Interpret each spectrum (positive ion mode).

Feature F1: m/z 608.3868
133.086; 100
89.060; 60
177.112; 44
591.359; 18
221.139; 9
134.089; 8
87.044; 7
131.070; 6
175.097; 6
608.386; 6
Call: Putatively HO-PEG13-OH (C26H54O14, [M+NH4]+): OCCOCCOCCOCCOCCOCCOCCOCCOCCOCCOCCOCCOCCO. It comes off at 215 s.
Fragment ions: 608.386 C26H58NO14+ precursor; 221.139 C10H21O5+; 177.112 C8H17O4+; 133.086 C6H13O3+; 89.060 C4H9O2+; 87.044 C4H7O2+

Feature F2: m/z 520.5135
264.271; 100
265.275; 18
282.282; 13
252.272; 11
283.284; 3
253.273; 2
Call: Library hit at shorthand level: Cer 18:1;O2/16:0 | C34H67NO3 | [M+H-H2O]+. Class: ceramide. It comes off at 643 s.
Fragment ions: 282.282 C18H36NO+; 264.271 C18H34N+; 252.272 C17H34N+

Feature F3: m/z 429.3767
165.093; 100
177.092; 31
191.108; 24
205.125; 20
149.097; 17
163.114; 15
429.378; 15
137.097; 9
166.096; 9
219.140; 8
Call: Composition C29H49O2+; not identified further. Likely class: Prenol lipids. Estimated probability 0.98. It comes off at 593 s.
Ranked candidates for C29H48O2 [M+H]+: Cc1c(C)c2c(c(C)c1O)CCC(C)(C=CCC(C)CCCC(C)CCCC(C)C)O2 (0.26); something else (0.74)
Fragment ions: 429.378 C29H49O2+ precursor; 219.140 C14H19O2+; 205.125 C13H17O2+; 191.108 C12H15O2+; 177.092 C11H13O2+; 165.093 C10H13O2+; 163.114 C11H15O+; 149.097 C10H13O+; 137.097 C9H13O+

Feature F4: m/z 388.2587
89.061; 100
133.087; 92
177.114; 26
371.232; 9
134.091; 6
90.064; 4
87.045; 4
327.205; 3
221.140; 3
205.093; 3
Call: C16H34O9, seen as [M+NH4]+; assigned to Octaethylene glycol, OCCOCCOCCOCCOCCOCCOCCOCCO. Likely class: Organooxygen compounds. Estimated probability 0.93. It comes off at 185 s.
Ranked candidates for C16H34O9 [M+NH4]+: Octaethylene glycol, OCCOCCOCCOCCOCCOCCOCCOCCO (0.93); something else (0.07)
Fragment ions: 371.232 C16H35O9+ loss of NH3; 177.114 C8H17O4+; 133.087 C6H13O3+; 89.061 C4H9O2+

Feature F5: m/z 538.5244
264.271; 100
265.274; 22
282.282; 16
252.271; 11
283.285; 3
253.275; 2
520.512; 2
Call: [M+H]+ of Cer 18:1;O2/16:0, C34H67NO3; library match, given at the level the spectrum supports. Double-bond positions are not determined. Class: ceramide. It comes off at 642 s.
Fragment ions: 520.512 C34H66NO2+ loss of H2O; 282.282 C18H36NO+; 264.271 C18H34N+; 252.271 C17H34N+

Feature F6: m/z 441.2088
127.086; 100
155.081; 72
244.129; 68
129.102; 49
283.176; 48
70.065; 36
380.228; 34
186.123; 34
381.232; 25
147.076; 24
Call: Likely formula C18H28N6O7 ([M+H]+, ion C18H29N6O7+). Estimated probability 0.93. It comes off at 127 s.
Ranked candidates for C18H28N6O7 [M+H]+: NC(=O)CCC(NC(=O)C1CCCN1C(=O)C1CCCN1C(=O)CNC(N)=O)C(=O)O (in silico) (0.17); something else (0.83)
Fragment ions: 244.129 C10H18N3O4+; 186.123 C8H16N3O2+; 155.081 C7H11N2O2+; 147.076 C5H11N2O3+; 129.102 C6H13N2O+; 127.086 C6H11N2O+; 70.065 C4H8N+

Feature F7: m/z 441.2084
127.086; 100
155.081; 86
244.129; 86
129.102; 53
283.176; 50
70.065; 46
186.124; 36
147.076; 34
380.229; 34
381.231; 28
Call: Likely formula C18H28N6O7 ([M+H]+, ion C18H29N6O7+). Estimated probability 0.93. It comes off at 129 s.
Ranked candidates for C18H28N6O7 [M+H]+: NC(=O)CCC(NC(=O)C1CCCN1C(=O)C1CCCN1C(=O)CNC(N)=O)C(=O)O (in silico) (0.17); something else (0.83)
Fragment ions: 244.129 C10H18N3O4+; 186.124 C8H16N3O2+; 155.081 C7H11N2O2+; 147.076 C5H11N2O3+; 129.102 C6H13N2O+; 127.086 C6H11N2O+; 70.065 C4H8N+

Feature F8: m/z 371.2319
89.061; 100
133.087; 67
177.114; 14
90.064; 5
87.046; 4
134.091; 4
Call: C16H34O9, seen as [M+H]+; assigned to Octaethylene glycol, OCCOCCOCCOCCOCCOCCOCCOCCO. Likely class: Organooxygen compounds. Estimated probability 0.92. It comes off at 184 s.
Ranked candidates for C16H34O9 [M+H]+: Octaethylene glycol, OCCOCCOCCOCCOCCOCCOCCOCCO (0.92); something else (0.08)
Fragment ions: 177.114 C8H17O4+; 133.087 C6H13O3+; 89.061 C4H9O2+; 87.046 C4H7O2+

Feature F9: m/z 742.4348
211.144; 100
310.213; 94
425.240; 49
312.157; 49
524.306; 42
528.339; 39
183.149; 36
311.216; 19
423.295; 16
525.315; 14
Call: Likely formula C34H59N7O11 ([M+H]+, ion C34H60N7O11+). Estimated probability 0.96. It comes off at 226 s.
Fragment ions: 211.144 C11H19N2O2+; 183.149 C10H19N2O+

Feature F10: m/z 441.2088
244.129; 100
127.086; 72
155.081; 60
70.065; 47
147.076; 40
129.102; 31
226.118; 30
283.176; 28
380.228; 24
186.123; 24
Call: Likely formula C18H28N6O7 ([M+H]+, ion C18H29N6O7+). Estimated probability 0.92. It comes off at 132 s.
Ranked candidates for C18H28N6O7 [M+H]+: NC(=O)CCC(NC(=O)C1CCCN1C(=O)C1CCCN1C(=O)CNC(N)=O)C(=O)O (in silico) (0.17); something else (0.83)
Fragment ions: 244.129 C10H18N3O4+; 226.118 C10H16N3O3+; 186.123 C8H16N3O2+; 155.081 C7H11N2O2+; 147.076 C5H11N2O3+; 129.102 C6H13N2O+; 127.086 C6H11N2O+; 70.065 C4H8N+

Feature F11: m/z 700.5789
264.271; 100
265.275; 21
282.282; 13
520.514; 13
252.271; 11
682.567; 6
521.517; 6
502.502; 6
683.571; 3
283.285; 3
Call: Level 3: C40H77NO8 | [M+H]+ | HexCer 18:1;O2/16:0 or isomer. Double-bond positions are not determined. Compound class: hexosylceramide. It comes off at 588 s.
Fragment ions: 682.567 C40H76NO7+ loss of H2O; 520.514 C34H66NO2+; 282.282 C18H36NO+; 264.271 C18H34N+; 252.271 C17H34N+

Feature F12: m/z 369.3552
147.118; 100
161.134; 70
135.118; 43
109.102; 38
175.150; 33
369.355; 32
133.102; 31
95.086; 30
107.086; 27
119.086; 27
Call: Best ion formula, uncertain: C27H45+. May be an in-source fragment. Estimated probability 0.60. It comes off at 629 s.
Fragment ions: 369.355 C27H45+ precursor; 175.150 C13H19+; 161.134 C12H17+; 147.118 C11H15+; 135.118 C10H15+; 133.102 C10H13+; 119.086 C9H11+; 109.102 C8H13+; 107.086 C8H11+; 95.086 C7H11+

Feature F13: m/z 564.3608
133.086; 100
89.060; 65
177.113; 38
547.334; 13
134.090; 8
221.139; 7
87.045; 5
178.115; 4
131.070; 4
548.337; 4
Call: Level 2: dodecaethylene glycol | C24H50O13 | [M+NH4]+ | OCCOCCOCCOCCOCCOCCOCCOCCOCCOCCOCCOCCO A positional isomer or stereoisomer could give the same spectrum. Belongs to Organic oxygen compounds / Organooxygen compounds. It comes off at 211 s.
Fragment ions: 547.334 C24H51O13+ loss of NH3; 221.139 C10H21O5+; 177.113 C8H17O4+; 133.086 C6H13O3+; 131.070 C6H11O3+; 89.060 C4H9O2+; 87.045 C4H7O2+

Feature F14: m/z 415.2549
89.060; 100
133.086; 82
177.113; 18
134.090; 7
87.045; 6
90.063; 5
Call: C18H38O10, [M+H]+: Nonaethylene glycol or an isomer (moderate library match). OCCOCCOCCOCCOCCOCCOCCOCCOCCO. Belongs to Organooxygen compounds. It comes off at 191 s.
Fragment ions: 177.113 C8H17O4+; 133.086 C6H13O3+; 89.060 C4H9O2+; 87.045 C4H7O2+

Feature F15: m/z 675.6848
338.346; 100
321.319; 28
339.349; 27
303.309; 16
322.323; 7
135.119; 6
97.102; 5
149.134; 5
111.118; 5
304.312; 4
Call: Composition C44H87N2O2+; not identified further. Likely class: Fatty Acyls. Estimated probability 0.99. It comes off at 552 s.
Fragment ions: 338.346 C22H44NO+; 321.319 C22H41O+; 303.309 C22H39+; 149.134 C11H17+; 135.119 C10H15+; 111.118 C8H15+; 97.102 C7H13+

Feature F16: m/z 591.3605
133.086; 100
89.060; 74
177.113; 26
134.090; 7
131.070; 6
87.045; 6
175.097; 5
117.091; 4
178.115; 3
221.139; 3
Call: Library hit: HO-PEG13-OH; C26H54O14; [M+H]+; O(CCOCCOCCO)CCOCCOCCOCCOCCOCCOCCOCCOCCOCCO. Regioisomers cannot be ruled out by MS2. It comes off at 216 s.
Fragment ions: 221.139 C10H21O5+; 177.113 C8H17O4+; 175.097 C8H15O4+; 133.086 C6H13O3+; 131.070 C6H11O3+; 117.091 C6H13O2+; 89.060 C4H9O2+; 87.045 C4H7O2+

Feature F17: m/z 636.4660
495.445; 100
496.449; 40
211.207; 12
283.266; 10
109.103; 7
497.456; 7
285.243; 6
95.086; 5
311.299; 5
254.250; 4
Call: Composition C33H67NO8P+; not identified further. Likely class: Glycerophospholipids. Estimated probability 1.00. It comes off at 601 s.
Fragment ions: 497.456 C31H61O4+; 495.445 C31H59O4+; 285.243 C17H33O3+; 283.266 C18H35O2+; 211.207 C14H27O+; 109.103 C8H13+; 95.086 C7H11+

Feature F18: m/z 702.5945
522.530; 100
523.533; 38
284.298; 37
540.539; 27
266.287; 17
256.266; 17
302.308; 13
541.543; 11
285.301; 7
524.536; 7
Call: Tentative: HexCer 34:0;O2 (C40H79NO8, [M+H]+). Only the total of carbons and double bonds is known. Compound class: hexosylceramide. It comes off at 599 s.
Fragment ions: 540.539 C34H70NO3+; 522.530 C34H68NO2+; 284.298 C18H38NO+; 266.287 C18H36N+; 256.266 C16H34NO+

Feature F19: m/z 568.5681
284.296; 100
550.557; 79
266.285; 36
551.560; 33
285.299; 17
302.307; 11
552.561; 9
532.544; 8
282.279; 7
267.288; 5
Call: C36H73NO3, [M+H]+: Cer 36:0;O2 or an isomer (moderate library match). Sum composition; the individual chains are not resolved. (ceramide). It comes off at 707 s.
Fragment ions: 550.557 C36H72NO2+ loss of H2O; 532.544 C36H70NO+ loss of 2 H2O; 302.307 C18H40NO2+; 284.296 C18H38NO+; 266.285 C18H36N+

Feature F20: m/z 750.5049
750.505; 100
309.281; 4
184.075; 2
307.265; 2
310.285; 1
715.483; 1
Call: PC 34:6, C42H72NO8P, [M+H]+; phosphatidylcholine by its class-specific fragments. It comes off at 640 s.
Fragment ions: 750.505 C42H73NO8P+ precursor; 309.281 C20H37O2+; 307.265 C20H35O2+

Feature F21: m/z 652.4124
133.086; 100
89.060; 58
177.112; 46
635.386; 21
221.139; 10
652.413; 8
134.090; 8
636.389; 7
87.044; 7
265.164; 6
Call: Tentative: HO-PEG14-OH (C28H58O15, [M+NH4]+), OCCOCCOCCOCCOCCOCCOCCOCCOCCOCCOCCOCCOCCOCCO, or a close isomer. It comes off at 220 s.
Fragment ions: 652.413 C28H62NO15+ precursor; 635.386 C28H59O15+ loss of NH3; 221.139 C10H21O5+; 177.112 C8H17O4+; 133.086 C6H13O3+; 89.060 C4H9O2+; 87.044 C4H7O2+

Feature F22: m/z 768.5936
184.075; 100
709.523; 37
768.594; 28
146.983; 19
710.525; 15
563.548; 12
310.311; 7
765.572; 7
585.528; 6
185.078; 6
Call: Formula C42H84NO7P ([M+Na]+), rings plus double bonds: 2. No structure assigned. It comes off at 582 s.
Fragment ions: 768.594 C42H84NNaO7P+ precursor; 709.523 C39H75NaO7P+ loss of C3H9N; 310.311 C20H40NO+

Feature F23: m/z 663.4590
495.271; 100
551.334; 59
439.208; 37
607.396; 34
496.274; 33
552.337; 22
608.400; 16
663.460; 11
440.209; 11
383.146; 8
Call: Tris(2,4-di-tert-butylphenyl)phosphate, C42H63O4P, [M+H]+, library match (level 2). SMILES CC(C)(C)c1ccc(OP(=O)(Oc2ccc(C(C)(C)C)cc2C(C)(C)C)Oc2ccc(C(C)(C)C)cc2C(C)(C)C)c(C(C)(C)C)c1 Stereochemistry is not determined. Belongs to Organic phosphoric acids and derivatives. It comes off at 661 s.
Fragment ions: 663.460 C42H64O4P+ precursor; 607.396 C38H56O4P+ loss of C4H8; 551.334 C34H48O4P+; 495.271 C30H40O4P+; 439.208 C26H32O4P+; 383.146 C22H24O4P+

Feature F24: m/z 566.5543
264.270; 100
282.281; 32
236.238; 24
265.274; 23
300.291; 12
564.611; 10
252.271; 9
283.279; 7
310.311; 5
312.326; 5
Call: Fragments are those of a ceramide. Mass fits Cer 18:1;O2/18:0, C36H71NO3, as [M+H]+. Double-bond positions are not determined. It comes off at 686 s.
Fragment ions: 312.326 C20H42NO+; 310.311 C20H40NO+; 300.291 C18H38NO2+; 282.281 C18H36NO+; 264.270 C18H34N+; 252.271 C17H34N+; 236.238 C16H30N+

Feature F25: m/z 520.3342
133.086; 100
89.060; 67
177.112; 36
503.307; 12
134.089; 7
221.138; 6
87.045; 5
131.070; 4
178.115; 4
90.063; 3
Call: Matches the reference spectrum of undecaethylene glycol. Formula C22H46O12, ion [M+NH4]+, structure OCCOCCOCCOCCOCCOCCOCCOCCOCCOCCOCCO. Compound class: Organic oxygen compounds > Organooxygen compounds. It comes off at 206 s.
Fragment ions: 503.307 C22H47O12+ loss of NH3; 221.138 C10H21O5+; 177.112 C8H17O4+; 133.086 C6H13O3+; 131.070 C6H11O3+; 89.060 C4H9O2+; 87.045 C4H7O2+

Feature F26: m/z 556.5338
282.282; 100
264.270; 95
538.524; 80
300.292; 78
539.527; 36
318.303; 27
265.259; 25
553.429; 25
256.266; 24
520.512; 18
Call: Composition C34H70NO4+; not identified further. Likely class: Sphingolipids. Estimated probability 1.00. It comes off at 617 s.
Fragment ions: 538.524 C34H68NO3+ loss of H2O; 520.512 C34H66NO2+ loss of 2 H2O; 318.303 C18H40NO3+; 300.292 C18H38NO2+; 282.282 C18H36NO+; 264.270 C18H34N+; 256.266 C16H34NO+

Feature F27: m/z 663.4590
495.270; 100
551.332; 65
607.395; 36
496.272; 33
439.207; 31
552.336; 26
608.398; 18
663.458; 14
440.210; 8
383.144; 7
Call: Level 2: Tris(2,4-di-tert-butylphenyl)phosphate | C42H63O4P | [M+H]+ | CC(C)(C)c1ccc(OP(=O)(Oc2ccc(C(C)(C)C)cc2C(C)(C)C)Oc2ccc(C(C)(C)C)cc2C(C)(C)C)c(C(C)(C)C)c1. (Organic phosphoric acids and derivatives). It comes off at 660 s.
Fragment ions: 663.458 C42H64O4P+ precursor; 607.395 C38H56O4P+ loss of C4H8; 551.332 C34H48O4P+; 495.270 C30H40O4P+; 439.207 C26H32O4P+; 383.144 C22H24O4P+

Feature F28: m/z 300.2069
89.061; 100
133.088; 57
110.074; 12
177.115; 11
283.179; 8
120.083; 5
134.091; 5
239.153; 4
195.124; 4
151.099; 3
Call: Composition C12H30NO7+; not identified further. Likely class: Organooxygen compounds. Estimated probability 1.00. It comes off at 163 s.
Fragment ions: 283.179 C12H27O7+ loss of NH3; 89.061 C4H9O2+

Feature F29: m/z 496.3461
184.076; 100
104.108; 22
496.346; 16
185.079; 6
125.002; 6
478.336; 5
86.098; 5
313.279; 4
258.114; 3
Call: Composition C24H51NO7P+; not identified further. Likely class: Glycerophospholipids. Estimated probability 0.99. It comes off at 398 s.
Fragment ions: 496.346 C24H51NO7P+ precursor; 478.336 C24H49NO6P+ loss of H2O; 125.002 C2H6O4P+; 104.108 C5H14NO+; 86.098 C5H12N+

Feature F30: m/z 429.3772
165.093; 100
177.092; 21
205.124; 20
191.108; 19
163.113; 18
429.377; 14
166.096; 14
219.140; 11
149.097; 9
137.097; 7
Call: Composition C29H49O2+; not identified further. Likely class: Prenol lipids. Estimated probability 0.98. It comes off at 600 s.
Ranked candidates for C29H48O2 [M+H]+: Cc1c(C)c2c(c(C)c1O)CCC(C)(C=CCC(C)CCCC(C)CCCC(C)C)O2 (0.26); something else (0.74)
Fragment ions: 429.377 C29H49O2+ precursor; 219.140 C14H19O2+; 205.124 C13H17O2+; 191.108 C12H15O2+; 177.092 C11H13O2+; 165.093 C10H13O2+; 163.113 C11H15O+; 149.097 C10H13O+; 137.097 C9H13O+

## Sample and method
Source: Homo sapiens
Acquired on: maXis
Study design: Saliva from ten healthy volunteers was collected at nine time points over a day, with some time points taken before and after tooth brushing. The study profiles saliva metabolite variation over time and with brushing.
Sample metadata: extract: methanol; material: saliva; time: time point 9
Study: SEED - Saliva Metabolomics
MassIVE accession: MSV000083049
